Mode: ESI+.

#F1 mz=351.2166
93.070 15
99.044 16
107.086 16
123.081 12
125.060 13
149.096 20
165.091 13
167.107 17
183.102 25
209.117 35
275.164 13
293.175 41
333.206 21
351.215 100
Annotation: Unassigned. Elutes at 3.9 min.

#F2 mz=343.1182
240.233 1
253.086 1 C16H13O3+ (loss of C3H6O3)
281.081 5 C17H13O4+ (loss of C2H6O2)
282.089 24 C17H14O4+•
285.076 2 C16H13O5+ (loss of C3H6O)
297.076 14 C17H13O5+ (loss of C2H6O)
299.092 17 C17H15O5+ (loss of C2H4O)
309.076 6 C18H13O5+ (loss of CH6O)
310.084 8 C18H14O5+•
311.092 2 C18H15O5+ (loss of CH4O)
313.071 32 C17H13O6+ (loss of C2H6)
327.087 11 C18H15O6+ (loss of CH4)
328.095 13 C18H16O6+•
343.118 100 C19H19O6+ precursor
Annotation: Scutellarein tetramethyl ether, COc1ccc(-c2cc(=O)c3c(OC)c(OC)c(OC)cc3o2)cc1 or a close isomer (C19H18O6, [M+H]+). Class: Flavonoids. (p = 0.97). Elutes at 4.7 min.
Structure candidates for C19H18O6 [M+H]+, most likely first: Scutellarein tetramethyl ether, COc1ccc(-c2cc(=O)c3c(OC)c(OC)c(OC)cc3o2)cc1: 0.39 | 2-(4-hydroxy-3-methylphenyl)-5,6,7-trimethoxychromen-4-one, COc1cc2oc(-c3ccc(O)c(C)c3)cc(=O)c2c(OC)c1OC: 0.03 | something else: 0.58

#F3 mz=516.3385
85.065 9 C5H9O+
87.044 49 C4H7O2+
89.060 100 C4H9O2+
103.075 8 C5H11O2+
117.055 66 C5H9O3+
117.091 14 C6H13O2+
131.070 11 C6H11O3+
133.086 82 C6H13O3+
161.081 49 C7H13O4+
205.107 71 C9H17O5+
249.133 69 C11H21O6+
267.143 15 C11H23O7+
279.180 12 C13H27O6+
499.313 8 C23H47O11+ (loss of NH3)
Annotation: Ion C23H50NO11+, likely [M+NH4]+ of C23H46O11; structure open. (p = 0.98). Elutes at 3.8 min.
Structure candidates for C23H46O11 [M+NH4]+, most likely first: CC(C)(C)OC(=O)CCOCCOCCOCCOCCOCCOCCOCCOCCO: 0.24 | C=CCOCCOCCOCCOCCOCCOCCOCCOCCOCCOCCO: 0.04 | something else: 0.72

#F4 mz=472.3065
87.044 6 C4H7O2+
89.060 100
101.060 2
103.076 2
117.055 4
117.091 6 C6H13O2+
129.091 2
147.102 25 C7H15O3+
205.107 8 C9H17O5+
205.144 10 C10H21O4+
455.327 3
Annotation: Ion formula probably C28H42NO5+. (p = 0.70). Elutes at 3.8 min.

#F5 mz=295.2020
82.065 2
89.060 4
96.081 7 C6H10N+
99.044 2
101.060 2
108.081 4
123.092 3
125.108 100 C7H13N2+
145.086 5 C7H13O3+
180.102 2
197.129 3
277.197 3
295.203 32 C16H27N2O3+ precursor
Annotation: Ion formula probably C16H27N2O3+. (p = 0.65). Elutes at 2.3 min.

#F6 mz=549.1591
83.050 3 C5H7O+
87.044 12 C4H7O2+
89.060 41 C4H9O2+
90.063 5
99.044 2 C5H7O2+
101.060 6 C5H9O2+
131.070 2 C6H11O3+
133.086 22 C6H13O3+
134.089 3
145.086 3 C7H13O3+
177.112 4 C8H17O4+
181.050 3 C9H9O4+
220.035 3
549.158 100 C24H30NaO13+ precursor
Annotation: Ion C24H30NaO13+, likely [M+Na]+ of C24H30O13; structure open. (p = 0.90). Elutes at 3.3 min.
Structure candidates for C24H30O13 [M+Na]+, most likely first: COc1cc(C(=O)OCC2OC(Oc3c(OC)cc(CO)cc3OC)C(O)C(O)C2O)cc(OC)c1O (in silico): 0.17 | COc1cc(C(=O)OCC2OC(Oc3cc(OC)c(OC)c(OC)c3)C(O)C(O)C2O)cc(OC)c1O: 0.05 | something else: 0.78

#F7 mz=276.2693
91.054 62 C7H7+
119.086 2
184.206 34 C12H26N+ (loss of C7H8)
276.269 100 C19H34N+ precursor
Annotation: The ion is C19H34N+. (p = 1.00). Elutes at 5.1 min.

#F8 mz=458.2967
87.044 48 C4H7O2+
89.060 100 C4H9O2+
103.075 8 C5H11O2+
117.055 64 C5H9O3+
117.091 9 C6H13O2+
129.091 14 C7H13O2+
131.070 9 C6H11O3+
133.086 67 C6H13O3+
161.081 46 C7H13O4+
205.107 69 C9H17O5+
249.134 56 C11H21O6+
267.143 16
279.180 14
441.270 16 C20H41O10+ (loss of NH3)
Annotation: Ion C20H44NO10+, likely [M+NH4]+ of C20H40O10; structure open. (p = 0.99). Elutes at 3.5 min.

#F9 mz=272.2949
85.101 2
86.097 74 C5H12N+
104.107 81 C5H14NO+
212.238 17 C14H30N+ (loss of C3H8O)
254.248 2
272.296 100 C17H38NO+ precursor
Annotation: The ion is C17H38NO+. (p = 1.00). Elutes at 4.9 min.

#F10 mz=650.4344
87.044 28 C4H7O2+
89.060 100 C4H9O2+
95.049 3
101.060 2
111.044 3
117.091 2
131.070 5 C6H11O3+
133.086 42 C6H13O3+
175.097 3
177.112 9 C8H17O4+
Annotation: Ion C29H64NO14+, likely [M+NH4]+ of C29H60O14; structure open. (p = 0.91). Elutes at 3.4 min.

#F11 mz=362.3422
91.054 5 C7H7+
93.070 100 C7H9+
121.101 24 C9H13+
131.086 4
149.096 80 C10H13O+
167.107 2
212.238 19 C14H30N+
214.253 10 C14H32N+
362.342 63 C24H44NO+ precursor
Annotation: The ion is C24H44NO+. (p = 1.00). Elutes at 5.8 min.

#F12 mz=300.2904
83.086 1
85.101 4 C6H13+
86.097 31 C5H12N+
95.086 2 C7H11+
104.071 24 C4H10NO2+
104.107 41 C5H14NO+
109.102 2 C8H13+
137.096 2
240.269 2 C16H34N+ (loss of C2H4O2)
282.280 3 C18H36NO+ (loss of H2O)
300.290 100 C18H38NO2+ precursor
Annotation: Ion C18H38NO2+, likely [M+H]+ of C18H37NO2; structure open. (p = 0.74). Elutes at 5.5 min.

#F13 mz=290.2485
91.054 56 C7H7+
95.086 2
119.086 2 C9H11+
198.186 37 C12H24NO+ (loss of C7H8)
272.172 1
272.202 2
290.248 100 C19H32NO+ precursor
Annotation: Ion C19H32NO+, likely [M]+ of C19H32NO; structure open. (p = 0.92). Elutes at 3.8 min.
Structure candidates for C19H32NO [M]+, most likely first: CC(=O)CCCCCCCC[N+](C)(C)Cc1ccccc1 (in silico): 0.20 | something else: 0.80

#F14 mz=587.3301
83.050 11 C5H7O+
87.044 45 C4H7O2+
89.060 100 C4H9O2+
95.049 5 C6H7O+
99.044 36 C5H7O2+
111.044 19 C6H7O2+
125.060 9 C7H9O2+
129.055 6 C6H9O3+
131.070 5 C6H11O3+
133.086 49 C6H13O3+
137.060 6 C8H9O2+
155.071 19 C8H11O3+
177.113 8 C8H17O4+
181.050 14 C9H9O4+
Annotation: The ion is C26H51O14+. (p = 0.97). Elutes at 2.8 min.

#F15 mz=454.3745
85.101 7 C6H13+
87.044 19 C4H7O2+
87.081 12 C5H11O+
89.060 100 C4H9O2+
113.133 29 C8H17+
117.091 14 C6H13O2+
133.086 17 C6H13O3+
157.159 37 C10H21O+
175.133 12 C9H19O3+
191.128 5 C9H19O4+
201.185 12 C12H25O2+
245.212 48 C14H29O3+
303.252 7
437.348 10 C23H49O7+ (loss of NH3)
Annotation: Ion C23H52NO7+, likely [M+NH4]+ of C23H48O7; structure open. (p = 0.98). Elutes at 6.0 min.

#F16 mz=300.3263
85.101 2
86.097 61 C5H12N+
104.107 67 C5H14NO+
242.285 2
300.327 100 C19H42NO+ precursor
Annotation: The ion is C19H42NO+. (p = 1.00). Elutes at 5.5 min.

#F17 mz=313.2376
81.070 100 C6H9+
83.086 53 C6H11+
93.070 80 C7H9+
95.086 93 C7H11+
97.101 58 C7H13+
107.086 97 C8H11+
109.101 96 C8H13+
119.086 52 C9H11+
121.101 58 C9H13+
123.080 50 C8H11O+
125.096 61 C8H13O+
147.117 53 C11H15+
277.216 84 C18H29O2+ (loss of 2 H2O)
295.227 54 C18H31O3+ (loss of H2O)
Annotation: Level 3: related to FA 18:3;O, with +H2O (+18.0106 Da). Ion formula C18H33O4+. The link is tentative. Elutes at 4.2 min.

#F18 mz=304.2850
88.076 11 C4H10NO+
118.086 5 C5H12NO2+
122.081 9 C4H12NO3+
256.264 58 C16H34NO+ (loss of CH4O2)
286.274 3 C17H36NO2+ (loss of H2O)
304.285 100 C17H38NO3+ precursor
Annotation: The ion is C17H38NO3+. (p = 1.00). Elutes at 5.1 min.

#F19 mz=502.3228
87.044 29 C4H7O2+
89.060 100 C4H9O2+
93.070 8 C7H9+
95.049 9 C6H7O+
99.044 11 C5H7O2+
101.060 8 C5H9O2+
103.075 8 C5H11O2+
109.065 12 C7H9O+
117.055 28 C5H9O3+
133.086 40 C6H13O3+
161.081 10 C7H13O4+
165.091 9 C10H13O2+
177.112 17 C8H17O4+
205.107 55 C9H17O5+
Annotation: Ion C22H48NO11+, likely [M+NH4]+ of C22H44O11; structure open. (p = 0.97). Elutes at 3.6 min.
Structure candidates for C22H44O11 [M+NH4]+, most likely first: CC(C)OCCOCCOCCOCCOCCOCCOCCOCCOCCC(=O)O: 0.07 | COC(=O)COCCOCCOCCOCCOCCOCCOCCOCCOC(C)C: 0.05 | CCCOCCOCCOCCOCCOCCOCCOCCOCCOCCC(=O)O: 0.04 | something else: 0.84

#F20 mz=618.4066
87.044 17 C4H7O2+
89.060 100 C4H9O2+
99.044 4
101.060 5 C5H9O2+
117.054 16 C5H9O3+
117.091 5 C6H13O2+
119.086 4
125.096 5 C8H13O+
129.091 5 C7H13O2+
131.070 5 C6H11O3+
133.086 24 C6H13O3+
177.112 21 C8H17O4+
205.107 27 C9H17O5+
235.152 4
Annotation: Ion C28H60NO13+, likely [M+NH4]+ of C28H56O13; structure open. (p = 0.98). Elutes at 4.2 min.
Structure candidates for C28H56O13 [M+NH4]+, most likely first: COCCOCCOCCOCCOCCOCCOCCOCCOCCOCCOCCC(=O)OC(C)(C)C: 0.07 | CCOC(=O)CCOCCOCCOCCOCCOCCOCCOCCOCCOCCOCCOC(C)C: 0.03 | something else: 0.90

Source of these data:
Source given for the study: Homo sapiens
Mass spectrometer: Q Exactive
Material: surface swab
Setting: house
Extract: ethanol
Dataset: Homechem LCMS data
Keywords: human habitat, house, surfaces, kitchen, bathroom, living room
